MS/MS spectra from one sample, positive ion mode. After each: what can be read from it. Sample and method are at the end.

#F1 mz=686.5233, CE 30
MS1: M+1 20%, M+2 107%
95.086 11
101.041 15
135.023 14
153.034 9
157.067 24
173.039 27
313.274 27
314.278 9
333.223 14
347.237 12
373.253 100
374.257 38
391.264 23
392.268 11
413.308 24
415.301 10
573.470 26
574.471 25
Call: Unassigned. Observed at 18.5 min.

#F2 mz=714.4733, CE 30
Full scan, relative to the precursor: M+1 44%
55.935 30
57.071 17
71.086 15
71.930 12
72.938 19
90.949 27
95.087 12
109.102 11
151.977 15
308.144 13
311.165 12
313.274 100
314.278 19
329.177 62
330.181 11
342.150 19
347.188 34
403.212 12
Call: Unassigned. Observed at 18.4 min.

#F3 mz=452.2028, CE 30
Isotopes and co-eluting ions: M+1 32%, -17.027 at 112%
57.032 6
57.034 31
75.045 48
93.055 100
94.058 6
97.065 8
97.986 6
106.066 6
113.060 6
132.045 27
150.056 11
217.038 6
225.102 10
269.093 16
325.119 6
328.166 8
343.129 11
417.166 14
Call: C21H30N3O8+; most likely C21H26N2O8 as [M+NH4]+. No structure assigned. Class: Benzene and substituted derivatives. Observed at 18.2 min.
Peak assignments: 57.034 = C3H5O+; 75.045 = C3H7O2+; 93.055 = C3H9O3+; 97.065 = C6H9O+; 106.066 = C7H8N+; 113.060 = C6H9O2+; 132.045 = C8H6NO+; 150.056 = C8H8NO2+; 225.102 = C14H13N2O+; 325.119 = C18H17N2O4+ (loss of C3H13NO4); 328.166 = C18H22N3O3+ (loss of C3H8O5); 417.166 = C21H25N2O7+ (loss of H2O + NH3)
Chance of each structure for C21H26N2O8 [M+NH4]+: O=C(Nc1ccc(Cc2ccc(NC(=O)OCC(O)CO)cc2)cc1)OCC(O)CO (in silico), p=0.21; O=C(Nc1ccc(Cc2ccc(NC(=O)OC(CO)CO)cc2)cc1)OC(CO)CO, p=0.06; something else, p=0.73

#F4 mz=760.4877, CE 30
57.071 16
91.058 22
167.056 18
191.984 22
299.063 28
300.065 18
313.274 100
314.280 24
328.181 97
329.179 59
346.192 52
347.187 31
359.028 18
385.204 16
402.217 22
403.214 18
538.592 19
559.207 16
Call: Unassigned. Observed at 18.5 min.

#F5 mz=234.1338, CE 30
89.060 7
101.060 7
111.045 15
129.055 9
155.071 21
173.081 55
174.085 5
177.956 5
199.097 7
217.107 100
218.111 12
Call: Composition C10H20NO5+; not identified further. Observed at 18.2 min.
Peak assignments: 89.060 = C4H9O2+ (loss of C6H11NO3); 101.060 = C5H9O2+ (loss of C5H11NO3); 111.045 = C6H7O2+ (loss of C4H13NO3); 129.055 = C6H9O3+ (loss of C4H11NO2); 155.071 = C8H11O3+ (loss of C2H9NO2); 173.081 = C8H13O4+ (loss of C2H7NO); 199.097 = C10H15O4+ (loss of H2O + NH3); 217.107 = C10H17O5+ (loss of NH3)

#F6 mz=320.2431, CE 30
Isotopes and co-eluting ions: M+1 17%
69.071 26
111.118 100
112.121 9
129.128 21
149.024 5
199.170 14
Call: C16H34NO5+; most likely C16H30O5 as [M+NH4]+. No structure assigned. Observed at 18.5 min.
Peak assignments: 69.071 = C5H9+; 111.118 = C8H15+; 129.128 = C8H17O+ (loss of C8H17NO4); 199.170 = C12H23O2+ (loss of C4H11NO3)

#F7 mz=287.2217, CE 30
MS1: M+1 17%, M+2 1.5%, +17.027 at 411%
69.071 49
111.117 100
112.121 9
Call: Best structure, with high confidence: 2,2,4-Trimethyl-1,3-pentadienol diisobutyrate, CC(C)C(=O)OCC(C)(C)C(OC(=O)C(C)C)C(C)C (C16H30O4, [M+H]+). Class: Carboxylic acids and derivatives. Observed at 18.4 min.
Peak assignments: 69.071 = C5H9+; 111.117 = C8H15+ (loss of C8H16O4)
Chance of each structure for C16H30O4 [M+H]+: 2,2,4-Trimethyl-1,3-pentadienol diisobutyrate, CC(C)C(=O)OCC(C)(C)C(OC(=O)C(C)C)C(C)C, p=0.93; something else, p=0.07

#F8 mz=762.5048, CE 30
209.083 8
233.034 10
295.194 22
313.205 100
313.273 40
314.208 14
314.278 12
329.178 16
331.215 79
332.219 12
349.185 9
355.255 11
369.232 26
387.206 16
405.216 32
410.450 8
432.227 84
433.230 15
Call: No annotation. Observed at 18.4 min.

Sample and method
Organism listed for the study: Reticulitermes speratus
Acquired on: Q Exactive
This injection: organism: Reticulitermes speratus; tissue: King food; isolate: KF_MT552
